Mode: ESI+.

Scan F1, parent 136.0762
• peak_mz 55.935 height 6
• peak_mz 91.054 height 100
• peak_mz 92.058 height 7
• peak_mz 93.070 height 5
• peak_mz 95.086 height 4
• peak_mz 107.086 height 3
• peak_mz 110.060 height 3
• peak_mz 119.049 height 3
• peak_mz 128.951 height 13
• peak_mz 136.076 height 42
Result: The ion is C8H10NO+. Class: Benzene and substituted derivatives. Retention 1.8 min.
Annotated peaks: m/z 91.054 C7H7+ loss of CH3NO; m/z 93.070 C7H9+ loss of HNCO; m/z 136.076 C8H10NO+ precursor

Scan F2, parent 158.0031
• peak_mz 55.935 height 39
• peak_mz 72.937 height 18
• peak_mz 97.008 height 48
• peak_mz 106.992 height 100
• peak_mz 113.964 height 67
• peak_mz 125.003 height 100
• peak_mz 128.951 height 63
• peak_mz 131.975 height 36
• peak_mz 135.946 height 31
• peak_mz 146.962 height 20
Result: Unknown. Retention 3.0 min.

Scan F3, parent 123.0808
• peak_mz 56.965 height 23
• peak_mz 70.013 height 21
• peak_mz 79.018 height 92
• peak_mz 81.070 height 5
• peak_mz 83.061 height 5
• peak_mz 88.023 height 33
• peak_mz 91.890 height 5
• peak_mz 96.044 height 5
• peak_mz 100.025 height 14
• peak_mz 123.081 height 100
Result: The ion is C8H11O+. Possibly formed in the source. Retention 3.6 min.
Annotated peaks: m/z 79.018 C5H3O+ loss of C3H8; m/z 81.070 C6H9+ loss of C2H2O; m/z 123.081 C8H11O+ precursor

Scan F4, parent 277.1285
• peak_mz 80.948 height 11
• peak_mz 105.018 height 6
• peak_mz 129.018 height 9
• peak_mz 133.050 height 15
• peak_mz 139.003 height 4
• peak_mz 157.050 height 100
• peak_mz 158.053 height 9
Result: C12H20O7, seen as [M+H]+. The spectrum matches Triethyl citrate, CCOC(=O)CC(O)(CC(=O)OCC)C(=O)OCC (MSI level 2). Compound class: Organic acids and derivatives / Carboxylic acids and derivatives. Retention 3.6 min.
Annotated peaks: m/z 105.018 C3H5O4+ loss of C9H16O3; m/z 129.018 C5H5O4+ loss of C7H16O3; m/z 133.050 C5H9O4+ loss of C7H12O3; m/z 157.050 C7H9O4+ loss of C5H12O3

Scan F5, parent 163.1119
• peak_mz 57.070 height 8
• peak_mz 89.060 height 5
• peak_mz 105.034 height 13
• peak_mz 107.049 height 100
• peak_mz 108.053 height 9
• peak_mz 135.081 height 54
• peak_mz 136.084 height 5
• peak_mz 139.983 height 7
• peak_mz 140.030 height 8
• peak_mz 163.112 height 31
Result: The ion is C11H15O+. Retention 3.9 min.
Ranked candidates for C11H16O2 [M+H-H2O]+: 1-(4-ethoxyphenyl)propan-1-ol, CCOc1ccc(C(O)CC)cc1, p=0.18; something else, p=0.82
Annotated peaks: m/z 57.070 C4H9+ loss of C7H6O; m/z 105.034 C7H5O+ loss of C4H10; m/z 107.049 C7H7O+ loss of C4H8; m/z 135.081 C9H11O+ loss of C2H4; m/z 163.112 C11H15O+ precursor

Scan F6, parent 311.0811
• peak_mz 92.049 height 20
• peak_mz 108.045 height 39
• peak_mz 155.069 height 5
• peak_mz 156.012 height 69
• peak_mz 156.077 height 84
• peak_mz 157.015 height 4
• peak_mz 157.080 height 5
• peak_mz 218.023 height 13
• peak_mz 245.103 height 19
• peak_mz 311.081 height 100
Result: [M+H]+, C12H14N4O4S, COc1cc(NS(=O)(=O)c2ccc(N)cc2)nc(OC)n1, Sulfadimethoxine [level 2] Ambiguous: Sulfadoxine (COc1ncnc(NS(=O)(=O)c2ccc(N)cc2)c1OC) fits too. Retention 3.3 min.
Annotated peaks: m/z 92.049 C6H6N+; m/z 108.045 C6H6NO+; m/z 156.012 C6H6NO2S+ loss of C6H9N3O2; m/z 156.077 C6H10N3O2+ loss of C6H5NO2S; m/z 218.023 C6H8N3O4S+ loss of C6H7N; m/z 245.103 C12H13N4O2+ loss of H2O2S; m/z 311.081 C12H15N4O4S+ precursor

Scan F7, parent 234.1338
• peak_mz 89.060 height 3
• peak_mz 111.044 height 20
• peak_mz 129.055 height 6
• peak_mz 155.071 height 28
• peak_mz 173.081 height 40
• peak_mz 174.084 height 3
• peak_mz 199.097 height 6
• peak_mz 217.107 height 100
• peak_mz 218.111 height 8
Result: The ion is C10H20NO5+. Retention 2.7 min.
Annotated peaks: m/z 111.044 C6H7O2+ loss of C4H13NO3; m/z 129.055 C6H9O3+ loss of C4H11NO2; m/z 155.071 C8H11O3+ loss of C2H9NO2; m/z 173.081 C8H13O4+ loss of C2H7NO; m/z 199.097 C10H15O4+ loss of H2O + NH3; m/z 217.107 C10H17O5+ loss of NH3

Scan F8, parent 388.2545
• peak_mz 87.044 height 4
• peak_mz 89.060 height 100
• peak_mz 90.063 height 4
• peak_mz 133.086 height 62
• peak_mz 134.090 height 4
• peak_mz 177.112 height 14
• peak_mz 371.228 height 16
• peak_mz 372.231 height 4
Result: [M+NH4]+ of C16H34O9: Octaethylene glycol, OCCOCCOCCOCCOCCOCCOCCOCCO. Retention 2.4 min.
Ranked candidates for C16H34O9 [M+NH4]+: Octaethylene glycol, OCCOCCOCCOCCOCCOCCOCCOCCO, p=0.90; something else, p=0.10
Annotated peaks: m/z 87.044 C4H7O2+; m/z 89.060 C4H9O2+ (*CCOCCO); m/z 133.086 C6H13O3+ (*CCOCCOCCO); m/z 177.112 C8H17O4+ (*CCOCCOCCOCCO); m/z 371.228 C16H35O9+ loss of NH3

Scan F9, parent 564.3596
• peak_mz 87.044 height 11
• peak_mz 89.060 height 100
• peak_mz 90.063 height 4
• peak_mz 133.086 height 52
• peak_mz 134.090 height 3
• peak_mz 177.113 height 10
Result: Putatively dodecaethylene glycol (C24H50O13, [M+NH4]+): C(COCCO)OCCOCCOCCOCCOCCOCCOCCOCCOCCOCCO. Retention 2.7 min.
Annotated peaks: m/z 87.044 C4H7O2+; m/z 89.060 C4H9O2+ (*CCOCCO); m/z 133.086 C6H13O3+ (*CCOCCOCCO); m/z 177.113 C8H17O4+ (*CCOCCOCCOCCO)

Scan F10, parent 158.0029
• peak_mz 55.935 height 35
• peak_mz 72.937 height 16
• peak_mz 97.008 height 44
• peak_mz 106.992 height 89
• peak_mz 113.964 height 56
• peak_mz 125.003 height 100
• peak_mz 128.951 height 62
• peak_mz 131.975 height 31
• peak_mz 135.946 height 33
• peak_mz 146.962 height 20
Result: No confident match or formula. Retention 2.8 min.

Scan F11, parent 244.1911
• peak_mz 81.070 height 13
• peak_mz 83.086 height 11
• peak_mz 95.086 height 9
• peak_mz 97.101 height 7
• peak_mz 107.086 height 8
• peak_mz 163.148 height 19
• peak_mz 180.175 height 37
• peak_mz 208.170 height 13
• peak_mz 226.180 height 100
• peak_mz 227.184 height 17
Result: C13H26NO3+; most likely C13H25NO3 as [M+H]+. No structure assigned. Class: Fatty Acyls. Retention 3.8 min.
Ranked candidates for C13H25NO3 [M+H]+: 13-amino-13-oxotridecanoic acid, NC(=O)CCCCCCCCCCCC(=O)O (in silico), p=0.21; something else, p=0.79
Annotated peaks: m/z 81.070 C6H9+ loss of C7H17NO3; m/z 83.086 C6H11+ loss of C7H15NO3; m/z 95.086 C7H11+ loss of C6H15NO3; m/z 97.101 C7H13+ loss of C6H13NO3; m/z 107.086 C8H11+ loss of C5H15NO3; m/z 163.148 C12H19+ loss of CH7NO3; m/z 180.175 C12H22N+ loss of CH2O2 + H2O; m/z 208.170 C13H22NO+ loss of 2 H2O; m/z 226.180 C13H24NO2+ loss of H2O

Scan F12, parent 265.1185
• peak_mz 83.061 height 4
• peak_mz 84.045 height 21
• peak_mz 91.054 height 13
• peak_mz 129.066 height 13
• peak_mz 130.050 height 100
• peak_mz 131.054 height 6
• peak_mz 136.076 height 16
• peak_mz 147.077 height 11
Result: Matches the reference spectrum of Phenylacetylglutamine. Formula C13H16N2O4, ion [M+H]+, structure NC(=O)CCC(NC(=O)Cc1ccccc1)C(=O)O. Retention 1.9 min.
Annotated peaks: m/z 83.061 C4H7N2+ loss of C9H10O4; m/z 84.045 C4H6NO+ loss of C9H11NO3; m/z 91.054 C7H7+ benzyl/tropylium; m/z 129.066 C5H9N2O2+ loss of C8H8O2; m/z 130.050 C5H8NO3+ (*C(CCC(N)=O)C(=O)O); m/z 136.076 C8H10NO+ (*NC(=O)Cc1ccccc1); m/z 147.077 C5H11N2O3+ (*NC(CCC(N)=O)C(=O)O)

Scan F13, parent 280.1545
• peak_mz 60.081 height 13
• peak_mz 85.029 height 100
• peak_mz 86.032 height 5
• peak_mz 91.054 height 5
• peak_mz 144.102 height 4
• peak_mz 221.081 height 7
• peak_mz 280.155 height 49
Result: [M]+, C15H22NO4, C[N+](C)(C)CC(CC(=O)O)OC(=O)Cc1ccccc1, Phenylacetyl-carnitine [level 2]. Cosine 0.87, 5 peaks. Retention 2.3 min.
Annotated peaks: m/z 60.081 C3H10N+ protonated trimethylamine; m/z 85.029 C4H5O2+ acylcarnitine marker; m/z 91.054 C7H7+ benzyl/tropylium; m/z 144.102 C7H14NO2+ loss of C8H8O2; m/z 221.081 C12H13O4+ (*CC(CC(=O)O)OC(=O)Cc1ccccc1); m/z 280.155 C15H22NO4+ precursor

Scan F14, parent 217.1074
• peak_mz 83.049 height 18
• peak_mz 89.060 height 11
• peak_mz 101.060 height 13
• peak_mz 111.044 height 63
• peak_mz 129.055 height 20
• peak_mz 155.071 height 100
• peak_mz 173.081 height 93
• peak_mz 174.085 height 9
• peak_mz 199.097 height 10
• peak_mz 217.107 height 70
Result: The ion is C10H17O5+. Retention 2.7 min.
Annotated peaks: m/z 83.049 C5H7O+ loss of C5H10O4; m/z 89.060 C4H9O2+ loss of C6H8O3; m/z 101.060 C5H9O2+ loss of C5H8O3; m/z 111.044 C6H7O2+ loss of C4H10O3; m/z 129.055 C6H9O3+ loss of C4H8O2; m/z 155.071 C8H11O3+ loss of C2H6O2; m/z 173.081 C8H13O4+ loss of C2H4O; m/z 199.097 C10H15O4+ loss of H2O; m/z 217.107 C10H17O5+ precursor

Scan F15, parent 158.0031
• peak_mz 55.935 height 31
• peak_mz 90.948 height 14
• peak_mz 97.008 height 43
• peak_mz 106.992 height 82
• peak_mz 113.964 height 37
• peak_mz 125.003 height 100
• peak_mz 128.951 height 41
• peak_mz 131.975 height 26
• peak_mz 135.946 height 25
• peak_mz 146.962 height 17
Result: No annotation. Retention 3.3 min.

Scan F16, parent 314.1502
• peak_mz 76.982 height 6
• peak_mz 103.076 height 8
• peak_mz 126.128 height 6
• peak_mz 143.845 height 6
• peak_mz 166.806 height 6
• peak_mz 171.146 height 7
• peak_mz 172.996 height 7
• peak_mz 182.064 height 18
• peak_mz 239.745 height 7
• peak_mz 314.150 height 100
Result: No confident match or formula. Retention 2.6 min.

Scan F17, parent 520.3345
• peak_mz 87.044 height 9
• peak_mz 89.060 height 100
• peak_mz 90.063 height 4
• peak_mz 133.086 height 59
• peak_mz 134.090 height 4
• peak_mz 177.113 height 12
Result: [M+NH4]+ of undecaethylene glycol (C22H46O12); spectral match. OCCOCCOCCOCCOCCOCCOCCOCCOCCOCCOCCO. Class: Organic oxygen compounds / Organooxygen compounds. Retention 2.7 min.
Annotated peaks: m/z 87.044 C4H7O2+; m/z 89.060 C4H9O2+ (*CCOCCO); m/z 133.086 C6H13O3+ (*CCOCCOCCO); m/z 177.113 C8H17O4+ (*CCOCCOCCOCCO)

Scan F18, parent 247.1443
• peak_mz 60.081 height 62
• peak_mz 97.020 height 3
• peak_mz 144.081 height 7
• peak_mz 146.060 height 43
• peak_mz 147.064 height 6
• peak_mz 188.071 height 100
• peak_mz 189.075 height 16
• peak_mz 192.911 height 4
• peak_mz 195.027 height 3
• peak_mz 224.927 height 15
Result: C14H18N2O2, seen as [M+H]+. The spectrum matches Hypaphorine, C[N+](C)(C)C(Cc1c[nH]c2ccccc12)C(=O)[O-] (MSI level 2). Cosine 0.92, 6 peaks. Retention 1.4 min.
Annotated peaks: m/z 60.081 C3H10N+ protonated trimethylamine; m/z 144.081 C10H10N+ loss of C4H9NO2; m/z 146.060 C9H8NO+ loss of C5H11NO; m/z 188.071 C11H10NO2+ loss of C3H9N

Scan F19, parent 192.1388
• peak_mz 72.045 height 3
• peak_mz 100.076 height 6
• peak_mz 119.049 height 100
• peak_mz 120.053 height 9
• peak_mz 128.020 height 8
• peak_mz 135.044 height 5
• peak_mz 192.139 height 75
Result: The ion is C12H18NO+. Class: Benzene and substituted derivatives. Retention 3.9 min.
Annotated peaks: m/z 100.076 C5H10NO+ loss of C7H8; m/z 119.049 C8H7O+ loss of C4H11N; m/z 192.139 C12H18NO+ precursor

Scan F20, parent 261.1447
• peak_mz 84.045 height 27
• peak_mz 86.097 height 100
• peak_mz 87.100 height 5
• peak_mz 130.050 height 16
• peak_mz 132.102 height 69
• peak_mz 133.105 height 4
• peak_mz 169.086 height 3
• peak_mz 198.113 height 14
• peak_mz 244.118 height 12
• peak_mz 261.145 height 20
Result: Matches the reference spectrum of gamma-Glutamylleucine. Formula C11H20N2O5, ion [M+H]+, structure CC(C)CC(N=C(O)CCC(N)C(=O)O)C(=O)O. Regioisomers cannot be ruled out by MS2. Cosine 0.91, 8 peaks. Retention 1.1 min.
Annotated peaks: m/z 84.045 C4H6NO+ loss of C7H15NO4; m/z 86.097 C5H12N+ loss of C6H9NO5; m/z 130.050 C5H8NO3+ loss of C6H13NO2; m/z 132.102 C6H14NO2+ loss of C5H7NO3; m/z 169.086 C9H13O3+ loss of C2H8N2O2; m/z 198.113 C10H16NO3+ loss of CH5NO2; m/z 244.118 C11H18NO5+ loss of NH3; m/z 261.145 C11H21N2O5+ precursor

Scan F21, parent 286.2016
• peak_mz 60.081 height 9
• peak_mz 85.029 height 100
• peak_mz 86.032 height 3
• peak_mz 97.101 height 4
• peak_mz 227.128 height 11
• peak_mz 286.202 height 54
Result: The ion is C15H28NO4+. Class: Fatty Acyls. Retention 3.1 min.
Annotated peaks: m/z 60.081 C3H10N+; m/z 85.029 C4H5O2+; m/z 97.101 C7H13+ loss of C8H15NO4; m/z 227.128 C12H19O4+ loss of C3H9N; m/z 286.202 C15H28NO4+ precursor

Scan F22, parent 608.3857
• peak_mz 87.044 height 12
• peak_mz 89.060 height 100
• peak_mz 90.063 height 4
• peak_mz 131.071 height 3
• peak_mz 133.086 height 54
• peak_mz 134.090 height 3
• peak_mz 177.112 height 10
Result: Formula C26H54O14, ion [M+NH4]+. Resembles HO-PEG13-OH (OCCOCCOCCOCCOCCOCCOCCOCCOCCOCCOCCOCCOCCO) but not peak for peak; possibly an isomer. Retention 2.8 min.
Annotated peaks: m/z 87.044 C4H7O2+; m/z 89.060 C4H9O2+; m/z 133.086 C6H13O3+; m/z 177.112 C8H17O4+

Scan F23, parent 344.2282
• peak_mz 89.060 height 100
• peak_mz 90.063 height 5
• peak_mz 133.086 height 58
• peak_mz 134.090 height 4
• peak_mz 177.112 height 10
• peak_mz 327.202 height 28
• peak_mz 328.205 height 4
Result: [M+NH4]+ of C14H30O8: heptaethylene glycol, OCCOCCOCCOCCOCCOCCOCCO. Class: Organooxygen compounds. Retention 2.2 min.
Ranked candidates for C14H30O8 [M+NH4]+: heptaethylene glycol, OCCOCCOCCOCCOCCOCCOCCO, p=0.96; something else, p=0.04
Annotated peaks: m/z 89.060 C4H9O2+ (*CCOCCO); m/z 133.086 C6H13O3+ (*CCOCCOCCO); m/z 177.112 C8H17O4+ (*CCOCCOCCOCCO); m/z 327.202 C14H31O8+ loss of NH3

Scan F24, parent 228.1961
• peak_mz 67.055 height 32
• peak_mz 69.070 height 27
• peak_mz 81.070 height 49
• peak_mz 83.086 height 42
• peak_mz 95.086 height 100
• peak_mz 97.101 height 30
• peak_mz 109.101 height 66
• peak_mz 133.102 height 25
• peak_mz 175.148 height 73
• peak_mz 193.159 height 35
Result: The ion is C13H26NO2+. Class: Fatty Acyls. Retention 4.2 min.
Annotated peaks: m/z 67.055 C5H7+ loss of C8H19NO2; m/z 69.070 C5H9+ loss of C8H17NO2; m/z 81.070 C6H9+ loss of C7H17NO2; m/z 83.086 C6H11+ loss of C7H15NO2; m/z 95.086 C7H11+ loss of C6H15NO2; m/z 97.101 C7H13+ loss of C6H13NO2; m/z 109.101 C8H13+ loss of C5H13NO2; m/z 133.102 C10H13+ loss of C3H13NO2; m/z 175.148 C13H19+ loss of 2 H2O + NH3; m/z 193.159 C13H21O+ loss of H2O + NH3

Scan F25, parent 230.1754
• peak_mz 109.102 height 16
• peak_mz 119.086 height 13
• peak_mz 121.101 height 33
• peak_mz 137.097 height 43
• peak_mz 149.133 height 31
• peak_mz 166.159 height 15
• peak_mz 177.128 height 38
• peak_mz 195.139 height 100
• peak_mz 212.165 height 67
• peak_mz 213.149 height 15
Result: The ion is C12H24NO3+. Retention 3.5 min.
Annotated peaks: m/z 109.102 C8H13+ loss of C4H11NO3; m/z 119.086 C9H11+ loss of C3H13NO3; m/z 121.101 C9H13+ loss of C3H11NO3; m/z 137.097 C9H13O+ loss of C3H11NO2; m/z 149.133 C11H17+ loss of CH7NO3; m/z 166.159 C11H20N+ loss of CH2O2 + H2O; m/z 177.128 C12H17O+ loss of 2 H2O + NH3; m/z 195.139 C12H19O2+ loss of H2O + NH3; m/z 212.165 C12H22NO2+ loss of H2O; m/z 213.149 C12H21O3+ loss of NH3

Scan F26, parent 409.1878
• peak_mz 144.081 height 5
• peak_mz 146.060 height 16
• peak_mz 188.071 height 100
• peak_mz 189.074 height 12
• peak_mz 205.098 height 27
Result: The ion is C22H25N4O4+. Retention 1.0 min.
Ranked candidates for C11H12N2O2 [2M+H]+: Tryptophan, NC(Cc1c[nH]c2ccccc12)C(=O)O, p=0.30; something else, p=0.70
Annotated peaks: m/z 144.081 C10H10N+; m/z 146.060 C9H8NO+; m/z 188.071 C11H10NO2+; m/z 205.098 C11H13N2O2+

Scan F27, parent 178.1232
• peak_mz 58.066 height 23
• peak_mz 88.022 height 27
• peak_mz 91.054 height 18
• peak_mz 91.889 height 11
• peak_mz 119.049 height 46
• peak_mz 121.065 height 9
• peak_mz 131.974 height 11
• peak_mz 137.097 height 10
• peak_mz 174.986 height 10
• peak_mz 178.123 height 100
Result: The ion is C11H16NO+. Retention 3.5 min.
Ranked candidates for C11H16NO [M]+: (2-formylphenyl)methyl-trimethylazanium, C[N+](C)(C)Cc1ccccc1C=O, p=0.19; [(E)-2-(4-hydroxyphenyl)ethenyl]-trimethylazanium, C[N+](C)(C)C=Cc1ccc(O)cc1, p=0.09; (3-formylphenyl)methyl-trimethylazanium, C[N+](C)(C)Cc1cccc(C=O)c1, p=0.05; trimethyl(phenacyl)azanium, C[N+](C)(C)CC(=O)c1ccccc1, p=0.04; something else, p=0.63
Annotated peaks: m/z 58.066 C3H8N+ loss of C8H8O; m/z 91.054 C7H7+ loss of C4H9NO; m/z 119.049 C8H7O+ loss of C3H9N; m/z 121.065 C8H9O+ loss of C3H7N; m/z 137.097 C9H13O+ loss of C2H3N; m/z 178.123 C11H16NO+ precursor

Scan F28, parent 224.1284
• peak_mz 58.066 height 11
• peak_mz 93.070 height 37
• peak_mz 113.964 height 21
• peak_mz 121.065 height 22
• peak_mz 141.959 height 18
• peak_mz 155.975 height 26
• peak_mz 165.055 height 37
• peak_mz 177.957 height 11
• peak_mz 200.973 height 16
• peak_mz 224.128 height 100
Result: The ion is C12H18NO3+. Retention 2.4 min.
Annotated peaks: m/z 58.066 C3H8N+ loss of C9H10O3; m/z 93.070 C7H9+ loss of C5H9NO3; m/z 121.065 C8H9O+ loss of C4H9NO2; m/z 165.055 C9H9O3+ loss of C3H9N; m/z 224.128 C12H18NO3+ precursor

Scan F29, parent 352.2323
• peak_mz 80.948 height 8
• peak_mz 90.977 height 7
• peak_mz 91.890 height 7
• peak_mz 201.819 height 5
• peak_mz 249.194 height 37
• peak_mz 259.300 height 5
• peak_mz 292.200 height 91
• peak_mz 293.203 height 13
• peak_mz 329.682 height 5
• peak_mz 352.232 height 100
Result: Not annotated. Retention 3.2 min.

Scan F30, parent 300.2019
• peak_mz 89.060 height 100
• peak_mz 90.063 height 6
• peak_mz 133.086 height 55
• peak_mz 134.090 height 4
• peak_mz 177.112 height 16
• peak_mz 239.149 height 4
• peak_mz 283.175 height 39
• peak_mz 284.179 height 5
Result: [M+NH4]+ of C12H26O7: Hexaethylene glycol, OCCOCCOCCOCCOCCOCCO. Retention 1.9 min.
Ranked candidates for C12H26O7 [M+NH4]+: Hexaethylene glycol, OCCOCCOCCOCCOCCOCCO, p=0.94; something else, p=0.06
Annotated peaks: m/z 89.060 C4H9O2+ (*CCOCCO); m/z 133.086 C6H13O3+ (*CCOCCOCCO); m/z 283.175 C12H27O7+ loss of NH3

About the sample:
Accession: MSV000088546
